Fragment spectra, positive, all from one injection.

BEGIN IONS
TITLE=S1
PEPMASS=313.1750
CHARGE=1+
313.1761 100 C15H25N2O5+ precursor
84.0810 14 C5H10N+
213.1233 12 C10H17N2O3+ (loss of C5H8O2)
101.0598 12 C5H9O2+
70.0655 7 C4H8N+
130.0864 6 C6H12NO2+ (loss of C9H13NO3)
55.0548 6 C4H7+
223.1446 6 C12H19N2O2+ (loss of C3H6O3)
195.1128 5 C10H15N2O2+ (loss of C5H10O3)
118.0864 5 C5H12NO2+ (loss of C10H13NO3)
83.0493 3 C5H7O+
177.1024 3 C10H13N2O+ (loss of C5H12O4)
149.1077 3 C9H13N2+ (loss of C6H12O5)
110.0715 3
123.0916 3 C7H11N2+ (loss of C8H14O5)
116.0707 2 C5H10NO2+ (loss of C10H15NO3)
295.1664 2 C15H23N2O4+ (loss of H2O)
295.1322 2
112.0757 2 C6H10NO+
165.1024 1 C9H13N2O+ (loss of C6H12O4)
72.0812 1 C4H10N+
136.0759 1 C8H10NO+ (loss of C7H15NO4)
END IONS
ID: Tentative composition C15H25N2O5+. Eluted at 0.4 min.

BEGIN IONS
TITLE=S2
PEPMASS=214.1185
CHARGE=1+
214.1194 100 C9H16N3O3+ precursor
70.0655 68 C4H8N+ (loss of C5H8N2O3)
168.1135 33 C8H14N3O+ (loss of CH2O2)
116.0707 28 C5H10NO2+ (loss of C4H6N2O)
196.1088 27 C9H14N3O2+ (loss of H2O)
72.0812 19 C4H10N+ (loss of C5H6N2O3)
126.0914 15 C7H12NO+ (loss of C2H4N2O2)
84.0810 15 C5H10N+ (loss of C4H6N2O3)
101.0598 12 C5H9O2+ (loss of C4H7N3O)
182.0929 10 C8H12N3O2+ (loss of CH4O)
144.1022 8 C7H14NO2+ (loss of C2H2N2O)
114.0665 6 C4H8N3O+ (loss of C5H8O2)
58.0656 6 C3H8N+ (loss of C6H8N2O3)
113.9637 6
55.0549 6 C4H7+ (loss of C5H9N3O3)
87.0441 5 C4H7O2+ (loss of C5H9N3O)
195.1123 5
86.0967 5 C5H12N+ (loss of C4H4N2O3)
151.0867 5 C8H11N2O+ (loss of CH5NO2)
154.0862 4 C8H12NO2+ (loss of CH4N2O)
178.0982 4 C9H12N3O+ (loss of 2 H2O)
83.0495 3 C5H7O+ (loss of C4H9N3O2)
END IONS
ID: C9H16N3O3+; most likely C9H15N3O3 as [M+H]+. No structure assigned. Eluted at 0.4 min.
Candidates for C9H15N3O3 [M+H]+, with the chance of each: CC(C)C(NC(=O)C=CC(=N)N)C(=O)O (in silico), p=0.08; CC(CO)NC(Cc1cnc[nH]1)C(=O)O, p=0.03; not listed, p=0.89

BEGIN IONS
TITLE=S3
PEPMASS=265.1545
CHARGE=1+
265.1557 100 C14H21N2O3+ precursor
165.1024 33 C9H13N2O+ (loss of C5H8O2)
101.0598 24 C5H9O2+ (loss of C9H12N2O)
235.1443 16 C13H19N2O2+ (loss of CH2O)
84.0810 15 C5H10N+ (loss of C9H11NO3)
55.0548 13 C4H7+
122.0714 12
135.0917 8 C8H11N2+ (loss of C6H10O3)
144.0478 7
83.0494 6 C5H7O+ (loss of C9H14N2O2)
70.0655 6 C4H8N+ (loss of C10H13NO3)
123.0551 4 C6H7N2O+ (loss of C8H14O2)
147.0922 4 C9H11N2+ (loss of C5H10O3)
86.0969 3 C5H12N+ (loss of C9H9NO3)
219.1136 3 C12H15N2O2+ (loss of C2H6O)
166.0870 3 C9H12NO2+ (loss of C5H9NO)
150.0582 3
165.0667 3 C8H9N2O2+ (loss of C6H12O)
148.0762 2 C9H10NO+ (loss of C5H11NO2)
130.0869 2 C6H12NO2+ (loss of C8H9NO)
104.0533 2
133.0323 2
END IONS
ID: Ion formula C14H21N2O3+; adduct and structure open. Another ion of the same compound would help confirm this. Eluted at 0.4 min.

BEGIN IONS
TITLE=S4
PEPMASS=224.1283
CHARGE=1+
224.1282 100 C12H18NO3+ precursor
124.0758 61 C7H10NO+ (loss of C5H8O2)
101.0598 55 C5H9O2+ (loss of C7H9NO)
123.0918 31
55.0548 27 C4H7+ (loss of C8H11NO3)
83.0493 17 C5H7O+ (loss of C7H11NO2)
84.0809 15 C5H10N+ (loss of C7H8O3)
106.0652 12 C7H8N+ (loss of C5H10O3)
182.0813 12 C9H12NO3+ (loss of C3H6)
179.1180 8
125.0708 8
207.1128 7
124.0395 7 C6H6NO2+ (loss of C6H12O)
206.0943 5
59.0497 5 C3H7O+ (loss of C9H11NO2)
86.0966 5 C5H12N+ (loss of C7H6O3)
70.0656 4 C4H8N+ (loss of C8H10O3)
100.0759 4 C5H10NO+ (loss of C7H8O2)
72.0812 3 C4H10N+ (loss of C8H8O3)
130.0862 3 C6H12NO2+ (loss of C6H6O)
102.0630 3
112.1121 3 C7H14N+ (loss of C5H4O3)
END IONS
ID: Ion formula C12H18NO3+; adduct and structure open. Eluted at 0.4 min.

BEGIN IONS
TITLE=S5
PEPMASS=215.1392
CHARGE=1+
70.0655 100 C4H8N+ (loss of C6H11NO3)
116.0707 48 C5H10NO2+ (loss of C5H9NO)
215.1395 37 C10H19N2O3+ precursor
72.0811 32 C4H10N+ (loss of C6H9NO3)
84.0809 20 C5H10N+ (loss of C5H9NO3)
174.9915 17
193.0020 10
126.0914 10 C7H12NO+ (loss of C3H7NO2)
168.1133 9
196.1088 7
86.0965 6 C5H12N+ (loss of C5H7NO3)
101.0597 5 C5H9O2+ (loss of C5H10N2O)
55.0547 4 C4H7+ (loss of C6H12N2O3)
84.9600 4
144.1021 3
112.1122 3
152.0706 3
98.0965 3
56.9653 3
169.1338 3
198.1495 3
71.0688 2
END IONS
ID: C10H19N2O3+; most likely C10H18N2O3 as [M+H]+. No structure assigned. Eluted at 0.4 min.

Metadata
Organism: Rattus norvegicus
Instrument: Q Exactive
Preparation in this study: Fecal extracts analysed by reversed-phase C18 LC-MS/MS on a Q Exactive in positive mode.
Run details: treatment: control diet; material: feces
Project: ONR Primary - Rat - fecal
